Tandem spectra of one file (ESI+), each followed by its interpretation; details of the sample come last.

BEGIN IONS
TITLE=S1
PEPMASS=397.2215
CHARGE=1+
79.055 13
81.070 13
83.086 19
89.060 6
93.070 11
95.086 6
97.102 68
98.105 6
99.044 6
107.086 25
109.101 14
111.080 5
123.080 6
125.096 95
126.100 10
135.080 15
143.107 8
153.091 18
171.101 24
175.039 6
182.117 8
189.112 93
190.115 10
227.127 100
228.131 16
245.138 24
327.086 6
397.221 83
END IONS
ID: Ion formula probably C21H33O7+. This ion alone may not settle the call. (p = 0.89). Retention 4.1 min.
Assigned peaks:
  397.221: C21H33O7+ precursor
  245.138: C12H21O5+ (loss of C9H12O2)
  227.127: C12H19O4+ (loss of C9H14O3)
  189.112: C9H17O4+
  175.039: C10H7O3+
  171.101: C9H15O3+
  153.091: C9H13O2+
  143.107: C8H15O2+
  135.080: C9H11O+
  125.096: C8H13O+
  123.080: C8H11O+
  111.080: C7H11O+
  109.101: C8H13+
  107.086: C8H11+
  99.044: C5H7O2+
  97.102: C7H13+
  95.086: C7H11+
  93.070: C7H9+
  89.060: C4H9O2+
  83.086: C6H11+
  81.070: C6H9+
  79.055: C6H7+

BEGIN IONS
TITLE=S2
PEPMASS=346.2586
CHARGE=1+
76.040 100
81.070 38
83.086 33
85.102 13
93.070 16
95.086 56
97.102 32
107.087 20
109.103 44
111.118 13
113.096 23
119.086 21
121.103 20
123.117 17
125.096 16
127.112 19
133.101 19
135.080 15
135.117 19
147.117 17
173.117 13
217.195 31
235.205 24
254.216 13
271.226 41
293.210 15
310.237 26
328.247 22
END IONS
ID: Likely formula C18H35NO5 ([M+H]+, ion C18H36NO5+). (p = 0.99). Retention 4.1 min.
Assigned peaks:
  328.247: C18H34NO4+ (loss of H2O)
  310.237: C18H32NO3+ (loss of 2 H2O)
  293.210: C18H29O3+ (loss of 2 H2O + NH3)
  271.226: C16H31O3+ (loss of C2H5NO2)
  235.205: C16H27O+ (loss of C2H9NO4)
  217.195: C16H25+ (loss of C2H11NO5)
  173.117: C9H17O3+ (loss of C9H19NO2)
  147.117: C11H15+ (loss of C7H21NO5)
  135.117: C10H15+
  135.080: C9H11O+
  127.112: C8H15O+
  125.096: C8H13O+
  123.117: C9H15+
  119.086: C9H11+
  113.096: C7H13O+
  97.102: C7H13+
  95.086: C7H11+
  93.070: C7H9+
  85.102: C6H13+
  83.086: C6H11+
  81.070: C6H9+
  76.040: C2H6NO2+

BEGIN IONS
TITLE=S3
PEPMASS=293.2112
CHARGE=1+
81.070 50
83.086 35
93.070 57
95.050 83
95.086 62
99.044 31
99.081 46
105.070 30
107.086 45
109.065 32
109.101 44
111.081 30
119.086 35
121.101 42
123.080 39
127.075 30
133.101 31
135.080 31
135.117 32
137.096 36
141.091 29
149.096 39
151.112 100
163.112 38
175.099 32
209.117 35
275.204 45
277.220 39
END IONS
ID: Unknown. Retention 4.1 min.

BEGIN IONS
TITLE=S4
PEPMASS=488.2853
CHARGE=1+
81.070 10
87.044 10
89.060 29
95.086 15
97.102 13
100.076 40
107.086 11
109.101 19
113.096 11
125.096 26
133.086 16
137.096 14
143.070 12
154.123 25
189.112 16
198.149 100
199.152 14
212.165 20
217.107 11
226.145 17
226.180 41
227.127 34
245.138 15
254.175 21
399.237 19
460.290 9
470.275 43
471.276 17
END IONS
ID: Ion formula probably C24H42NO9+. This ion alone may not settle the call. (p = 0.56). Retention 4.1 min.
Assigned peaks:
  470.275: C24H40NO8+ (loss of H2O)
  460.290: C23H42NO8+ (loss of CO)
  399.237: C21H35O7+ (loss of C3H7NO2)
  254.175: C14H24NO3+
  245.138: C12H21O5+
  227.127: C12H19O4+
  226.180: C13H24NO2+
  226.145: C12H20NO3+
  217.107: C10H17O5+
  212.165: C12H22NO2+
  198.149: C11H20NO2+
  189.112: C9H17O4+
  154.123: C9H16NO+
  143.070: C7H11O3+
  137.096: C9H13O+
  125.096: C8H13O+
  113.096: C7H13O+
  109.101: C8H13+
  107.086: C8H11+
  100.076: C5H10NO+
  97.102: C7H13+
  95.086: C7H11+
  89.060: C4H9O2+
  87.044: C4H7O2+
  81.070: C6H9+

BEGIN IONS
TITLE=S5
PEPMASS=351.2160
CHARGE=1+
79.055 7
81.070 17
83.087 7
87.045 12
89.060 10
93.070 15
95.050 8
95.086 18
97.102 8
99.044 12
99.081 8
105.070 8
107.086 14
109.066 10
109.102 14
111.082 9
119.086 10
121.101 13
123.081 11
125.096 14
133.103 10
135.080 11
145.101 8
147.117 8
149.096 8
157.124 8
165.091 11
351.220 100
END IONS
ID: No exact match. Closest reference: FA 18:3;O2 ([M+H-H2O]+ 293.2111), shifted by +58.0055 (+C2H2O2). 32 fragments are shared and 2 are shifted. Ion formula C20H31O5+. The formula is firmer than the structure. Retention 4.2 min.
Assigned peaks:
  351.220: C20H31O5+ precursor
  165.091: C10H13O2+ (loss of C10H18O3)
  149.096: C10H13O+
  147.117: C11H15+
  145.101: C11H13+
  135.080: C9H11O+
  125.096: C8H13O+
  123.081: C8H11O+
  121.101: C9H13+
  119.086: C9H11+
  109.102: C8H13+
  107.086: C8H11+
  105.070: C8H9+
  97.102: C7H13+
  95.086: C7H11+
  95.050: C6H7O+
  93.070: C7H9+
  81.070: C6H9+
  79.055: C6H7+

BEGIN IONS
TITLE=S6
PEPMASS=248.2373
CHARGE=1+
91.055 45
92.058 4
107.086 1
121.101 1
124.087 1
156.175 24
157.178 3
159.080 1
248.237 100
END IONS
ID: The ion is C17H30N+. Likely class: Benzene and substituted derivatives. (p = 1.00). Retention 4.2 min.
Assigned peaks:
  248.237: C17H30N+ precursor
  156.175: C10H22N+ (loss of C7H8)
  91.055: C7H7+ (loss of C10H23N)

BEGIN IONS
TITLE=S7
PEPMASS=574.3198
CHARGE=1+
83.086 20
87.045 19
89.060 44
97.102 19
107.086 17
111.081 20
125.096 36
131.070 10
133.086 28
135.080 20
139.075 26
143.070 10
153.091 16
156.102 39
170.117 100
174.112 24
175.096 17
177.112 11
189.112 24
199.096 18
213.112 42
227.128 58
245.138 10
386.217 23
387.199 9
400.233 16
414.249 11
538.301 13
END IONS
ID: Likely formula C28H47NO11 ([M+H]+, ion C28H48NO11+). (p = 0.91). Retention 4.3 min.
Assigned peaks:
  538.301: C28H44NO9+ (loss of 2 H2O)
  414.249: C21H36NO7+ (loss of C7H12O4)
  400.233: C20H34NO7+ (loss of C8H14O4)
  386.217: C19H32NO7+ (loss of C9H16O4)
  245.138: C12H21O5+
  227.128: C12H19O4+
  213.112: C11H17O4+
  199.096: C10H15O4+
  189.112: C9H17O4+
  177.112: C8H17O4+
  175.096: C8H15O4+
  174.112: C8H16NO3+
  170.117: C9H16NO2+
  156.102: C8H14NO2+
  153.091: C9H13O2+
  143.070: C7H11O3+
  139.075: C8H11O2+
  135.080: C9H11O+
  131.070: C6H11O3+
  125.096: C8H13O+
  111.081: C7H11O+
  107.086: C8H11+
  97.102: C7H13+
  89.060: C4H9O2+
  87.045: C4H7O2+
  83.086: C6H11+

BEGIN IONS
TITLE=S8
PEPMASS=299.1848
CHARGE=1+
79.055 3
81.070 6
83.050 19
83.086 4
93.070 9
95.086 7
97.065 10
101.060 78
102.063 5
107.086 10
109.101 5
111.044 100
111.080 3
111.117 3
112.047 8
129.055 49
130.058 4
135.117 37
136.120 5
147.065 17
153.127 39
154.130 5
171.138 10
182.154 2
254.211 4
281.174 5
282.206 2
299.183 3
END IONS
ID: The ion is C16H27O5+. (p = 1.00). Retention 4.3 min.
Assigned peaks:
  299.183: C16H27O5+ precursor
  281.174: C16H25O4+ (loss of H2O)
  171.138: C10H19O2+ (loss of C6H8O3)
  153.127: C10H17O+ (loss of C6H10O4)
  147.065: C6H11O4+ (loss of C10H16O)
  135.117: C10H15+ (loss of C6H12O5)
  129.055: C6H9O3+ (loss of C10H18O2)
  111.044: C6H7O2+ (loss of C10H20O3)
  109.101: C8H13+ (loss of C8H14O5)
  107.086: C8H11+ (loss of C8H16O5)
  101.060: C5H9O2+ (loss of C11H18O3)
  97.065: C6H9O+
  95.086: C7H11+
  93.070: C7H9+
  83.086: C6H11+
  83.050: C5H7O+
  81.070: C6H9+

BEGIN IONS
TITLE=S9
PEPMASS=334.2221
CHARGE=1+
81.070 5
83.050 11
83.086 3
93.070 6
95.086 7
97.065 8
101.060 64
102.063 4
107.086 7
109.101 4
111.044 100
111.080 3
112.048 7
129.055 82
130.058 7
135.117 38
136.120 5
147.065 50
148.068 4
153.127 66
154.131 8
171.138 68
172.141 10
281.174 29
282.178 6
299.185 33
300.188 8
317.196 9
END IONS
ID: Likely formula C16H28O6 ([M+NH4]+, ion C16H32NO6+). (p = 0.99). Retention 4.3 min.
Assigned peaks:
  317.196: C16H29O6+ (loss of NH3)
  299.185: C16H27O5+ (loss of H2O + NH3)
  281.174: C16H25O4+ (loss of 2 H2O + NH3)
  171.138: C10H19O2+ (loss of C6H13NO4)
  153.127: C10H17O+ (loss of C6H15NO5)
  147.065: C6H11O4+ (loss of C10H21NO2)
  135.117: C10H15+ (loss of C6H17NO6)
  129.055: C6H9O3+
  111.044: C6H7O2+
  109.101: C8H13+
  107.086: C8H11+
  101.060: C5H9O2+
  97.065: C6H9O+
  95.086: C7H11+
  93.070: C7H9+
  83.050: C5H7O+
  81.070: C6H9+
Candidates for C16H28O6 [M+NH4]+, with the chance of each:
  O=C(O)CCCCCCCCCOC(=O)CCCCC(=O)O (in silico) 0.17
  not listed 0.83

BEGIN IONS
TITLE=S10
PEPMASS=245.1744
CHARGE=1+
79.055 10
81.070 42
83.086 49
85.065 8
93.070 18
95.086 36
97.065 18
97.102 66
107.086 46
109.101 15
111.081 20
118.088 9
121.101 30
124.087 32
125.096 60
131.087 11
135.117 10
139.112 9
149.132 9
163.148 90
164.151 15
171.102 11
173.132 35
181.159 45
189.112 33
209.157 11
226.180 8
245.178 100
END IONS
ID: Level 3: C13H24O4 | [M+H]+ | Brassylic acid or isomer | O=C(O)CCCCCCCCCCCC(=O)O Branching and double-bond position are not determined by this spectrum. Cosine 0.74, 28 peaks. Retention 4.4 min.
Assigned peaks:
  181.159: C12H21O+ (loss of CH2O2 + H2O)
  173.132: C13H17+ (loss of H8O4)
  163.148: C12H19+ (loss of CH6O4)
  149.132: C11H17+ (loss of C2H8O4)
  139.112: C9H15O+ (loss of C4H10O3)
  135.117: C10H15+ (loss of C3H10O4)
  125.096: C8H13O+ (loss of C5H12O3)
  121.101: C9H13+ (loss of C4H12O4)
  111.081: C7H11O+ (loss of C6H14O3)
  109.101: C8H13+ (loss of C5H12O4)
  107.086: C8H11+ (loss of C5H14O4)
  97.102: C7H13+ (loss of C6H12O4)
  97.065: C6H9O+ (loss of C7H16O3)
  95.086: C7H11+ (loss of C6H14O4)
  93.070: C7H9+ (loss of C6H16O4)
  85.065: C5H9O+ (loss of C8H16O3)
  83.086: C6H11+ (loss of C7H14O4)
  81.070: C6H9+ (loss of C7H16O4)
  79.055: C6H7+ (loss of C7H18O4)

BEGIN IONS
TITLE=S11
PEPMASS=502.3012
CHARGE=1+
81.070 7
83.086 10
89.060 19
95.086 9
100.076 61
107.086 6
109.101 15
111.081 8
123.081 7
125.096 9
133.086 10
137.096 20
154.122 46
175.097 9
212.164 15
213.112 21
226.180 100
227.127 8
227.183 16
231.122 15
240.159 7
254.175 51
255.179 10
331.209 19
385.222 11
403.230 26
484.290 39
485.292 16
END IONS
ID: Likely formula C25H43NO9 ([M+H]+, ion C25H44NO9+). (p = 0.80). Retention 4.4 min.
Assigned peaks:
  484.290: C25H42NO8+ (loss of H2O)
  385.222: C20H33O7+ (loss of C5H11NO2)
  254.175: C14H24NO3+
  240.159: C13H22NO3+
  231.122: C11H19O5+
  227.127: C12H19O4+
  226.180: C13H24NO2+
  213.112: C11H17O4+
  212.164: C12H22NO2+
  175.097: C8H15O4+
  154.122: C9H16NO+
  137.096: C9H13O+
  125.096: C8H13O+
  123.081: C8H11O+
  111.081: C7H11O+
  109.101: C8H13+
  107.086: C8H11+
  100.076: C5H10NO+
  95.086: C7H11+
  89.060: C4H9O2+
  83.086: C6H11+
  81.070: C6H9+

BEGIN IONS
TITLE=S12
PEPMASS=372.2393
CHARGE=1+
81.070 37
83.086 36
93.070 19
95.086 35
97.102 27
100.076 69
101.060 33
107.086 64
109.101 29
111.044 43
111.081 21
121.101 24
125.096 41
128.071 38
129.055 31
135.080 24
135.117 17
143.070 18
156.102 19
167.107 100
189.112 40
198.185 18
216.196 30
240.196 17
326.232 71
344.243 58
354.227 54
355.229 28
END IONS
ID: The ion is C19H34NO6+. (p = 0.99). Retention 4.4 min.
Assigned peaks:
  354.227: C19H32NO5+ (loss of H2O)
  344.243: C18H34NO5+ (loss of CO)
  326.232: C18H32NO4+ (loss of CH2O2)
  240.196: C14H26NO2+ (loss of C5H8O4)
  216.196: C12H26NO2+ (loss of C7H8O4)
  198.185: C12H24NO+ (loss of C7H10O5)
  189.112: C9H17O4+ (loss of C10H17NO2)
  167.107: C10H15O2+
  156.102: C8H14NO2+
  143.070: C7H11O3+
  135.117: C10H15+
  135.080: C9H11O+
  129.055: C6H9O3+
  125.096: C8H13O+
  121.101: C9H13+
  111.081: C7H11O+
  111.044: C6H7O2+
  109.101: C8H13+
  107.086: C8H11+
  101.060: C5H9O2+
  97.102: C7H13+
  95.086: C7H11+
  93.070: C7H9+
  83.086: C6H11+
  81.070: C6H9+

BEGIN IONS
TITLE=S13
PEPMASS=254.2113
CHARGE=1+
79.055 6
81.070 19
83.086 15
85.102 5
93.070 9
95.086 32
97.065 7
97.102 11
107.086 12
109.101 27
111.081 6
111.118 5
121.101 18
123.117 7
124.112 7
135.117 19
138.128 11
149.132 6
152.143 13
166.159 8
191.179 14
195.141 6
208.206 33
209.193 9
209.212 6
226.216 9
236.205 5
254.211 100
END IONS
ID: The ion is C15H28NO2+. (p = 0.99). Retention 4.4 min.
Assigned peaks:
  254.211: C15H28NO2+ precursor
  226.216: C14H28NO+ (loss of CO)
  208.206: C14H26N+ (loss of CH2O2)
  191.179: C14H23+ (loss of CH5NO2)
  166.159: C11H20N+ (loss of C4H8O2)
  152.143: C10H18N+ (loss of C5H10O2)
  149.132: C11H17+ (loss of C4H11NO2)
  138.128: C9H16N+ (loss of C6H12O2)
  135.117: C10H15+ (loss of C5H13NO2)
  124.112: C8H14N+ (loss of C7H14O2)
  123.117: C9H15+ (loss of C6H13NO2)
  121.101: C9H13+ (loss of C6H15NO2)
  111.081: C7H11O+ (loss of C8H17NO)
  109.101: C8H13+ (loss of C7H15NO2)
  107.086: C8H11+ (loss of C7H17NO2)
  97.102: C7H13+ (loss of C8H15NO2)
  97.065: C6H9O+ (loss of C9H19NO)
  95.086: C7H11+ (loss of C8H17NO2)
  93.070: C7H9+ (loss of C8H19NO2)
  85.102: C6H13+ (loss of C9H15NO2)
  83.086: C6H11+ (loss of C9H17NO2)
  81.070: C6H9+ (loss of C9H19NO2)
  79.055: C6H7+ (loss of C9H21NO2)

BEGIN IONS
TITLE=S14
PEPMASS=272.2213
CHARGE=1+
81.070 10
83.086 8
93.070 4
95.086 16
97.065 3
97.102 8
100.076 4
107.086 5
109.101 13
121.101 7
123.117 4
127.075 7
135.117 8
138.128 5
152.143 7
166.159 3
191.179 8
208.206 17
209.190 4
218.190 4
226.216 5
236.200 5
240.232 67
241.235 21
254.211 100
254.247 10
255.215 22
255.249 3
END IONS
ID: Likely formula C15H29NO3 ([M+H]+, ion C15H30NO3+). (p = 0.87). Retention 4.4 min.
Assigned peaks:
  254.211: C15H28NO2+ (loss of H2O)
  236.200: C15H26NO+ (loss of 2 H2O)
  226.216: C14H28NO+ (loss of CH2O2)
  209.190: C14H25O+ (loss of CH5NO2)
  208.206: C14H26N+ (loss of CH2O2 + H2O)
  191.179: C14H23+ (loss of CH7NO3)
  152.143: C10H18N+ (loss of C5H12O3)
  138.128: C9H16N+ (loss of C6H14O3)
  135.117: C10H15+ (loss of C5H15NO3)
  127.075: C7H11O2+ (loss of C8H19NO)
  123.117: C9H15+ (loss of C6H15NO3)
  121.101: C9H13+ (loss of C6H17NO3)
  109.101: C8H13+ (loss of C7H17NO3)
  107.086: C8H11+ (loss of C7H19NO3)
  97.102: C7H13+ (loss of C8H17NO3)
  95.086: C7H11+ (loss of C8H19NO3)
  93.070: C7H9+ (loss of C8H21NO3)
  83.086: C6H11+ (loss of C9H19NO3)
  81.070: C6H9+ (loss of C9H21NO3)

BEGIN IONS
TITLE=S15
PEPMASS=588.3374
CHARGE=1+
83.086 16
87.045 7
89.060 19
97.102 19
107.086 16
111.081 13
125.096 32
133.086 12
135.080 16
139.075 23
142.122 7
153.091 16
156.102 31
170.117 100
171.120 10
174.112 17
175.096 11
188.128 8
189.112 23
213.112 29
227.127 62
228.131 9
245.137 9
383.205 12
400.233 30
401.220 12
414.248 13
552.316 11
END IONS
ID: Ion formula probably C29H50NO11+. (p = 0.59). Retention 4.4 min.
Assigned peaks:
  552.316: C29H46NO9+ (loss of 2 H2O)
  414.248: C21H36NO7+ (loss of C8H14O4)
  400.233: C20H34NO7+ (loss of C9H16O4)
  227.127: C12H19O4+
  213.112: C11H17O4+
  189.112: C9H17O4+
  188.128: C9H18NO3+
  175.096: C8H15O4+
  174.112: C8H16NO3+
  170.117: C9H16NO2+
  156.102: C8H14NO2+
  153.091: C9H13O2+
  142.122: C8H16NO+
  139.075: C8H11O2+
  135.080: C9H11O+
  125.096: C8H13O+
  111.081: C7H11O+
  107.086: C8H11+
  97.102: C7H13+
  89.060: C4H9O2+
  87.045: C4H7O2+
  83.086: C6H11+

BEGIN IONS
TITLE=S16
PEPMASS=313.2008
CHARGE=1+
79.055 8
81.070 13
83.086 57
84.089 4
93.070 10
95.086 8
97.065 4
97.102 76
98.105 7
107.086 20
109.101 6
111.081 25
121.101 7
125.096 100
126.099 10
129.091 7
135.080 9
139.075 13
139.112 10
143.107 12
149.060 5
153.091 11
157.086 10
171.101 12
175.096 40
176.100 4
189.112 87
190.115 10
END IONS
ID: Ion formula probably C17H29O5+. (p = 0.88). Retention 4.5 min.
Assigned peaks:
  189.112: C9H17O4+ (loss of C8H12O)
  175.096: C8H15O4+ (loss of C9H14O)
  171.101: C9H15O3+ (loss of C8H14O2)
  157.086: C8H13O3+ (loss of C9H16O2)
  153.091: C9H13O2+ (loss of C8H16O3)
  149.060: C9H9O2+ (loss of C8H20O3)
  143.107: C8H15O2+ (loss of C9H14O3)
  139.112: C9H15O+ (loss of C8H14O4)
  139.075: C8H11O2+ (loss of C9H18O3)
  135.080: C9H11O+ (loss of C8H18O4)
  129.091: C7H13O2+ (loss of C10H16O3)
  125.096: C8H13O+ (loss of C9H16O4)
  121.101: C9H13+ (loss of C8H16O5)
  111.081: C7H11O+
  109.101: C8H13+
  107.086: C8H11+
  97.102: C7H13+
  97.065: C6H9O+
  95.086: C7H11+
  93.070: C7H9+
  83.086: C6H11+
  81.070: C6H9+
  79.055: C6H7+

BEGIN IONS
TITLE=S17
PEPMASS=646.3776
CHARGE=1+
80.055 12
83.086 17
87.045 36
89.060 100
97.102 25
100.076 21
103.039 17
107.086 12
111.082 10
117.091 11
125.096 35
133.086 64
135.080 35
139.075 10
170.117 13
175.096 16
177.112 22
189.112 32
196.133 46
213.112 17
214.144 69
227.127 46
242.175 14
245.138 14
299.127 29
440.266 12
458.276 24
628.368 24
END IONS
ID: The ion is C32H56NO12+. (p = 0.98). Retention 4.5 min.
Assigned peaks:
  628.368: C32H54NO11+ (loss of H2O)
  458.276: C23H40NO8+ (loss of C9H16O4)
  440.266: C23H38NO7+
  299.127: C18H19O4+
  245.138: C12H21O5+
  242.175: C13H24NO3+
  227.127: C12H19O4+
  214.144: C11H20NO3+
  213.112: C11H17O4+
  196.133: C11H18NO2+
  189.112: C9H17O4+
  177.112: C8H17O4+
  175.096: C8H15O4+
  170.117: C9H16NO2+
  139.075: C8H11O2+
  135.080: C9H11O+
  125.096: C8H13O+
  117.091: C6H13O2+
  107.086: C8H11+
  103.039: C4H7O3+
  100.076: C5H10NO+
  97.102: C7H13+
  89.060: C4H9O2+
  87.045: C4H7O2+
  83.086: C6H11+

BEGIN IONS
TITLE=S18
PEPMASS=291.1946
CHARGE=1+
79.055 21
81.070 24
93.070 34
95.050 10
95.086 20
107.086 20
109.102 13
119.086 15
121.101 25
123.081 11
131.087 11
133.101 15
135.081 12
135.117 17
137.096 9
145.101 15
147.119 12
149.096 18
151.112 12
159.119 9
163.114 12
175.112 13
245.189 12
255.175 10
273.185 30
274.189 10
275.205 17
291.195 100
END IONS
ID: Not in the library, but it fragments like 8-[3-oxo-2-[(E)-pent-2-enyl]cyclopenten-1-yl]octanoic acid (CCC=CCC1=C(CCCCCCCC(=O)O)CCC1=O) offset by -2.0157 = -H2. 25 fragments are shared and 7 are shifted. Likely C18H26O3, observed as [M+H]+. The formula is firmer than the structure. Retention 4.5 min.
Assigned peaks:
  291.195: C18H27O3+ precursor
  273.185: C18H25O2+ (loss of H2O)
  255.175: C18H23O+ (loss of 2 H2O)
  175.112: C12H15O+ (loss of C6H12O2)
  149.096: C10H13O+ (loss of C8H14O2)
  145.101: C11H13+ (loss of C7H14O3)
  137.096: C9H13O+ (loss of C9H14O2)
  135.117: C10H15+ (loss of C8H12O3)
  135.081: C9H11O+ (loss of C9H16O2)
  123.081: C8H11O+ (loss of C10H16O2)
  121.101: C9H13+ (loss of C9H14O3)
  119.086: C9H11+ (loss of C9H16O3)
  109.102: C8H13+ (loss of C10H14O3)
  107.086: C8H11+ (loss of C10H16O3)
  95.086: C7H11+ (loss of C11H16O3)
  95.050: C6H7O+ (loss of C12H20O2)
  93.070: C7H9+ (loss of C11H18O3)
  81.070: C6H9+
  79.055: C6H7+

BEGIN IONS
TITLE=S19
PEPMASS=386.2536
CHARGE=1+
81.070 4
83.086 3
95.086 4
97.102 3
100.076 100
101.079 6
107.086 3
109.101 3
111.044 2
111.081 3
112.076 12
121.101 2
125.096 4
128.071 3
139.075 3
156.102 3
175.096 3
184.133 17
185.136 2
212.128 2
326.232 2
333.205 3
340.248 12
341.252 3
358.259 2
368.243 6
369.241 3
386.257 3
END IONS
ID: Likely formula C20H35NO6 ([M+H]+, ion C20H36NO6+). (p = 0.80). Retention 4.5 min.
Assigned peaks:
  386.257: C20H36NO6+ precursor
  368.243: C20H34NO5+ (loss of H2O)
  340.248: C19H34NO4+ (loss of CH2O2)
  184.133: C10H18NO2+
  112.076: C6H10NO+
  100.076: C5H10NO+

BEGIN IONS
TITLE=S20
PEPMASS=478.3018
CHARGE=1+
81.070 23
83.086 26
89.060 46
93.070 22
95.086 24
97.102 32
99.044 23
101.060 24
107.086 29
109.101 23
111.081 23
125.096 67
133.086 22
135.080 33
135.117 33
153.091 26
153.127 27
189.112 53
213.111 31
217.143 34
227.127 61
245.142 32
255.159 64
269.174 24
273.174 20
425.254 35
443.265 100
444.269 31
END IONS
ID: The ion is C23H44NO9+. (p = 1.00). Retention 4.6 min.
Assigned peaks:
  443.265: C23H39O8+ (loss of H2O + NH3)
  425.254: C23H37O7+ (loss of 2 H2O + NH3)
  269.174: C15H25O4+
  255.159: C14H23O4+
  245.142: C15H19NO2+•
  227.127: C12H19O4+
  217.143: C11H21O4+
  189.112: C9H17O4+
  153.127: C10H17O+
  153.091: C9H13O2+
  135.117: C10H15+
  135.080: C9H11O+
  125.096: C8H13O+
  111.081: C7H11O+
  109.101: C8H13+
  107.086: C8H11+
  101.060: C5H9O2+
  99.044: C5H7O2+
  97.102: C7H13+
  95.086: C7H11+
  93.070: C7H9+
  89.060: C4H9O2+
  83.086: C6H11+
  81.070: C6H9+

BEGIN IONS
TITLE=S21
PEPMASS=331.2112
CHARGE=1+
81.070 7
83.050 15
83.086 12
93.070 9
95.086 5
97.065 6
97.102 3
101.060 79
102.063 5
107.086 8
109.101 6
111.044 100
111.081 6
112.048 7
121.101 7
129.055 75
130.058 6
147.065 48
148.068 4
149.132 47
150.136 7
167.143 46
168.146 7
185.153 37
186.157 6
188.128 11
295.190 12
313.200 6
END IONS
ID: Likely formula C17H30O6 ([M+H]+, ion C17H31O6+). (p = 0.97). Retention 4.6 min.
Assigned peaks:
  313.200: C17H29O5+ (loss of H2O)
  295.190: C17H27O4+ (loss of 2 H2O)
  185.153: C11H21O2+ (loss of C6H10O4)
  167.143: C11H19O+ (loss of C6H12O5)
  149.132: C11H17+ (loss of C6H14O6)
  147.065: C6H11O4+ (loss of C11H20O2)
  129.055: C6H9O3+
  121.101: C9H13+
  111.081: C7H11O+
  111.044: C6H7O2+
  109.101: C8H13+
  107.086: C8H11+
  101.060: C5H9O2+
  97.065: C6H9O+
  95.086: C7H11+
  93.070: C7H9+
  83.086: C6H11+
  83.050: C5H7O+
  81.070: C6H9+
Candidates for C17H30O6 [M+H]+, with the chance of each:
  O=C(O)CCCCCCCCCCOC(=O)CCCCC(=O)O (in silico) 0.08
  CCCCCCCCC(CC(=O)O)OC(=O)CCCCC(=O)O (in silico) 0.03
  not listed 0.89

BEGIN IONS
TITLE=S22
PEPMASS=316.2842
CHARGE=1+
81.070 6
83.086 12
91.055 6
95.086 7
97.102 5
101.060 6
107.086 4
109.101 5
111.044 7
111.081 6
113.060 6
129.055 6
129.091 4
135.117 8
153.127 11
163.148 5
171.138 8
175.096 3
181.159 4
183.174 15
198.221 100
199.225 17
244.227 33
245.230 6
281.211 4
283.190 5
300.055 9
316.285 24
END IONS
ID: Likely formula C18H37NO3 ([M+H]+, ion C18H38NO3+). (p = 0.84). Retention 4.6 min.
Assigned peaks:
  316.285: C18H38NO3+ precursor
  244.227: C14H30NO2+ (loss of C4H8O)
  198.221: C13H28N+ (loss of C5H10O3)
  183.174: C12H23O+ (loss of C6H15NO2)
  171.138: C10H19O2+ (loss of C8H19NO)
  163.148: C12H19+ (loss of C6H19NO3)
  153.127: C10H17O+ (loss of C8H21NO2)
  135.117: C10H15+ (loss of C8H23NO3)
  129.055: C6H9O3+ (loss of C12H29N)
  113.060: C6H9O2+
  111.081: C7H11O+
  111.044: C6H7O2+
  109.101: C8H13+
  101.060: C5H9O2+
  97.102: C7H13+
  95.086: C7H11+
  91.055: C7H7+
  83.086: C6H11+
  81.070: C6H9+

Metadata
Source given for the study: environmental samples
MS platform: Q Exactive
Preparation in this study: Surfaces swabbed with prewashed 50% ethanol swabs; extracts analyzed by LC-MS/MS on a Q Exactive in data-dependent mode.
Material: surface swab
Extract: 50% ethanol swab
Setting: roommates apartment
Data set: MS Human Habitat Group 4
Keywords: Room, floor, furniture, environment
